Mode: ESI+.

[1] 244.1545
60.081|562 C3H10N+
83.049|1351 C5H7O+
85.029|9999 C4H5O2+
101.060|456 C5H9O2+
185.081|2922 C9H13O4+ (loss of C3H9N)
244.155|2429 C12H22NO4+ (precursor)
Identity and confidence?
The ion is C12H22NO4+. Confidence 1.00. RT = 1.2 min

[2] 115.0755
56.965|3171
59.050|469 C3H7O+ (loss of C3H4O)
69.070|9999 C5H9+ (loss of CH2O2)
73.065|1069 C4H9O+ (loss of C2H2O)
97.065|692 C6H9O+ (loss of H2O)
115.076|1217 C6H11O2+ (precursor)
What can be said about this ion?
Ion C6H11O2+, likely [M+H]+ of C6H10O2; structure open. Likely class: Lactones. Confidence 0.98. RT = 1.3 min

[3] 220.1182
69.070|2881 C5H9+
79.054|595 C6H7+
93.070|2406 C7H9+
97.065|2097 C6H9O+
111.081|856 C7H11O+
115.076|3864 C6H11O2+
121.065|1380 C8H9O+ (loss of CH9NO4)
125.060|4292 C7H9O2+ (loss of C2H9NO3)
139.075|6869 C8H11O2+ (loss of CH7NO3)
143.070|6508 C7H11O3+ (loss of C2H7NO2)
160.076|4550
161.081|3913 C7H13O4+ (loss of C2H5NO)
167.070|9999 C9H11O3+ (loss of 2 H2O + NH3)
185.081|2029 C9H13O4+ (loss of H2O + NH3)
Identity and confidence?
Ion C9H18NO5+, likely [M+NH4]+ of C9H14O5; structure open. Confidence 0.96. RT = 1.3 min

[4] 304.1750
60.081|2357 C3H10N+
69.070|592 C5H9+
85.029|7831 C4H5O2+
97.065|672 C6H9O+
115.076|1144 C6H11O2+
125.060|5341 C7H9O2+
143.070|4287 C7H11O3+
144.102|583 C7H14NO2+
161.081|1837 C7H13O4+
227.092|2197 C11H15O5+ (loss of C3H11NO)
245.102|1927 C11H17O6+ (loss of C3H9N)
304.175|9999 C14H26NO6+ (precursor)
Which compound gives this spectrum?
[M+H]+ of CAR 7:1;O2, C14H25NO6 (rule-based lipid annotation). RT = 1.3 min

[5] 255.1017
100.076|1554
105.034|6767 C7H5O+ benzoyl
169.134|2027
177.055|1141 C10H9O3+ from *C(=O)c1cccc(C(C)C(=O)O)c1
194.073|558
209.096|9999 C15H13O+ (loss of CH2O2)
210.099|686
255.102|1439 C16H15O3+ (precursor)
Which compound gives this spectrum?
Ketoprofen, C16H14O3, [M+H]+, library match (level 2). SMILES O=C(c1ccccc1)c1cccc(C(C)C(=O)O)c1. Compound class: Benzenoids / Benzene and substituted derivatives. RT = 1.3 min

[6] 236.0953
69.070|9999 C5H9+
73.065|1838 C4H9O+
75.027|3591 C3H7S+
87.026|2499 C4H7S+
97.065|4289 C6H9O+
105.034|1041 C7H5O+
115.075|6991 C6H11O2+
150.008|2968
152.071|4094 C8H10NO2+ (loss of CH8O2S)
162.055|2812
168.018|1124
210.044|1659
214.046|1905
219.069|5375 C9H15O4S+ (loss of NH3)
Identity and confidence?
Ion C9H18NO4S+, likely [M+H]+ of C9H17NO4S; structure open. Likely class: Carboxylic acids and derivatives. Confidence 0.92. RT = 1.4 min.
Structure candidates for C9H17NO4S [M+H]+, most likely first: 6-(2-amino-2-carboxyethyl)sulfanylhexanoic acid, NC(CSCCCCCC(=O)O)C(=O)O, p=0.38; other, p=0.62

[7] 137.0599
67.055|1499 C5H7+ (loss of C3H2O2)
79.055|1671 C6H7+ (loss of C2H2O2)
81.070|6733 C6H9+ (loss of C2O2)
91.054|9008 C7H7+ (loss of CH2O2)
92.058|1236
93.070|1205 C7H9+ (loss of CO2)
95.049|922 C6H7O+ (loss of C2H2O)
95.086|640
109.065|9999 C7H9O+ (loss of CO)
119.049|1557 C8H7O+ (loss of H2O)
120.045|1428
122.036|827
128.951|933
137.060|7734 C8H9O2+ (precursor)
What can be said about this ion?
The ion is C8H9O2+. Confidence 1.00. RT = 1.4 min

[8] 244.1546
60.081|534 C3H10N+
83.049|1427 C5H7O+
85.029|9999 C4H5O2+
101.060|449 C5H9O2+
130.050|1297 C5H8NO3+
185.081|2636 C9H13O4+ (loss of C3H9N)
244.155|2450 C12H22NO4+ (precursor)
Best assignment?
The ion is C12H22NO4+. Likely class: Fatty Acyls. Confidence 1.00. RT = 1.5 min

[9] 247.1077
60.081|922 C3H10N+
84.045|2167 C4H6NO+
85.029|9999 C4H5O2+
86.032|742
91.054|1966 C7H7+
129.066|996 C5H9N2O2+
130.050|1525 C5H8NO3+
136.076|2411 C8H10NO+
187.097|1780
What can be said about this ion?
The ion is C13H15N2O3+. Confidence 0.96. RT = 1.5 min

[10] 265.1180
83.061|495 C4H7N2+
84.045|2085 C4H6NO+
91.054|1655 C7H7+ benzyl/tropylium
129.066|1337 C5H9N2O2+
130.050|9999 C5H8NO3+ from *C(CCC(N)=O)C(=O)O
136.076|1656 C8H10NO+ from *NC(=O)Cc1ccccc1
147.076|1205 C5H11N2O3+ from *NC(CCC(N)=O)C(=O)O
Best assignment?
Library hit: Phenylacetylglutamine; C13H16N2O4; [M+H]+; NC(=O)CCC(NC(=O)Cc1ccccc1)C(=O)O. (Organic acids and derivatives > Carboxylic acids and derivatives). RT = 1.5 min

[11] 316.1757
60.081|1899 C3H10N+
81.070|964 C6H9+
85.029|9999 C4H5O2+
109.065|2226 C7H9O+
127.075|823 C7H11O2+
137.060|6152 C8H9O2+
144.102|586 C7H14NO2+
155.070|2304 C8H11O3+
173.081|1031 C8H13O4+
211.097|955 C11H15O4+
239.092|879 C12H15O5+ (loss of C3H11NO)
257.102|1413 C12H17O6+ (loss of C3H9N)
316.175|8896 C15H26NO6+ (precursor)
Identity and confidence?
Level 3: CAR 8:2;O2 | C15H25NO6 | [M+H]+. RT = 1.6 min

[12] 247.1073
60.081|576 C3H10N+
83.061|857 C4H7N2+
84.045|7621 C4H6NO+
85.029|5737 C4H5O2+
91.054|4597 C7H7+ benzyl/tropylium
101.071|635 C4H9N2O+
102.055|1197 C4H8NO2+
129.066|1302 C5H9N2O2+
130.050|7265 C5H8NO3+ from *C(CCC(N)=O)C(=O)O
136.076|9999 C8H10NO+ from *NC(=O)Cc1ccccc1
187.097|1162
Identity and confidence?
Best structure, with high confidence: Phenylacetylglutamine, NC(=O)CCC(NC(=O)Cc1ccccc1)C(=O)O (C13H16N2O4, [M+H-H2O]+). Likely class: Carboxylic acids and derivatives. Confidence 0.90. RT = 1.6 min.
Structure candidates, most likely first: Phenylacetylglutamine, NC(=O)CCC(NC(=O)Cc1ccccc1)C(=O)O as [M+H-H2O]+, p=0.90; Antineoplaston A10, O=C1CCC(NC(=O)Cc2ccccc2)C(=O)N1 as [M+H]+, p=0.07; other, p=0.03

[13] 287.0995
123.053|1509 C4H8N2NaO+
151.048|721 C5H8N2NaO2+
152.032|797 C5H7NNaO3+
159.042|199
169.059|634 C5H10N2NaO3+
241.095|107
242.079|441
270.073|2021 C13H13NNaO4+ (loss of NH3)
271.077|117
287.100|9999 C13H16N2NaO4+ (precursor)
Best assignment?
Neutral formula C13H16N2O4 ([M+Na]+); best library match Phenylacetylglutamine, SMILES N(C(=O)Cc1ccccc1)C(CCC(N)=O)C(=O)O. Compound class: Organic acids and derivatives > Carboxylic acids and derivatives. RT = 1.7 min

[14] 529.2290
84.045|1247 C4H6NO+
91.054|801 C7H7+
129.066|1550 C5H9N2O2+
130.050|9999 C5H8NO3+
136.076|1478 C8H10NO+
147.076|1225 C5H11N2O3+
247.108|502 C13H15N2O3+
248.092|831 C13H14NO4+
265.118|2424 C13H17N2O4+
What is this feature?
The ion is C26H33N4O8+. Likely class: Carboxylic acids and derivatives. Confidence 1.00. RT = 1.7 min.
Structure candidates for C13H16N2O4 [2M+H]+, most likely first: Phenylacetylglutamine, NC(=O)CCC(NC(=O)Cc1ccccc1)C(=O)O, p=0.30; other, p=0.70

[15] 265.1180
83.061|442 C4H7N2+
84.045|2047 C4H6NO+
91.054|1503 C7H7+ benzyl/tropylium
129.066|1260 C5H9N2O2+
130.050|9999 C5H8NO3+ from *C(CCC(N)=O)C(=O)O
136.076|1595 C8H10NO+ from *NC(=O)Cc1ccccc1
147.077|1198 C5H11N2O3+ from *NC(CCC(N)=O)C(=O)O
What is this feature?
Phenylacetylglutamine, C13H16N2O4, [M+H]+, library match (level 2). SMILES NC(=O)CCC(NC(=O)Cc1ccccc1)C(=O)O. RT = 1.7 min

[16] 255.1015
105.034|6371 C7H5O+ benzoyl
177.055|1089 C10H9O3+ from *C(=O)c1cccc(C(C)C(=O)O)c1
194.072|527
209.096|9999 C15H13O+ (loss of CH2O2)
210.099|707
255.102|1263 C16H15O3+ (precursor)
Annotation?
Putatively Ketoprofen (C16H14O3, [M+H]+): CC(C(=O)O)c1cccc(C(=O)c2ccccc2)c1. Belongs to Benzenoids / Benzene and substituted derivatives. RT = 1.8 min

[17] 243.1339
69.070|1121 C5H9+
83.061|666 C4H7N2+
84.045|2176 C4H6NO+
97.065|547 C6H9O+
101.071|519 C4H9N2O+
114.091|1398 C6H12NO+
129.066|1828 C5H9N2O2+
130.050|9999 C5H8NO3+
147.076|1689 C5H11N2O3+ (loss of C6H8O)
Best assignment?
Ion C11H19N2O4+, likely [M+H]+ of C11H18N2O4; structure open. Likely class: Carboxylic acids and derivatives. Confidence 0.74. RT = 1.8 min

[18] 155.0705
67.055|2153 C5H7+ (loss of C3H4O3)
79.054|996 C6H7+ (loss of C2H4O3)
81.070|9999 C6H9+ (loss of C2H2O3)
85.065|6235 C5H9O+ (loss of C3H2O2)
91.054|1003 C7H7+ (loss of CH2O2 + H2O)
95.049|2436 C6H7O+ (loss of C2H4O2)
95.086|1377
109.065|8734 C7H9O+ (loss of CH2O2)
111.044|1477 C6H7O2+ (loss of C2H4O)
113.964|1340
127.075|2561 C7H11O2+ (loss of CO)
137.060|1922 C8H9O2+ (loss of H2O)
139.075|3352
155.070|2834 C8H11O3+ (precursor)
Identity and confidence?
The ion is C8H11O3+. Confidence 1.00. RT = 1.9 min

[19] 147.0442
56.965|625
84.045|1141
91.054|4175 C7H7+ (loss of C2O2)
110.031|666
118.065|1184
119.049|9999 C8H7O+ (loss of CO)
119.086|643
120.081|948
123.965|1264
124.028|678
128.050|2446
130.050|1011
133.052|1073
147.044|9590 C9H7O2+ (precursor)
What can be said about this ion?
The ion is C9H7O2+. Confidence 1.00. RT = 1.9 min

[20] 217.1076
79.054|1094 C6H7+
85.029|895 C4H5O2+
91.054|2707 C7H7+
93.070|3562 C7H9+
107.049|1784 C7H7O+
107.086|1307 C8H11+
117.070|2981 C9H9+
121.065|1432 C8H9O+ (loss of C2H8O4)
135.081|9892 C9H11O+ (loss of CH6O4)
145.065|1581 C10H9O+ (loss of H8O4)
153.091|1019 C9H13O2+ (loss of CH2O2 + H2O)
163.076|9999 C10H11O2+ (loss of 3 H2O)
181.086|1761 C10H13O3+ (loss of 2 H2O)
199.097|5165 C10H15O4+ (loss of H2O)
Which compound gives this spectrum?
Ion C10H17O5+, likely [M+H]+ of C10H16O5; structure open. Confidence 0.97. RT = 1.9 min

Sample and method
Sample origin: Homo sapiens
MS platform: Q Exactive
Study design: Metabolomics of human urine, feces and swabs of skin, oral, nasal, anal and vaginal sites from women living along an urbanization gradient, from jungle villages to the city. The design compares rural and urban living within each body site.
Material: urine
Extract: methanol
Clinical group: healthy
Method: C18 positive ESI, Q Exactive
Title: Amerindians UrbanizationGradient
Keywords: feces, urine, skin, urban
Accession: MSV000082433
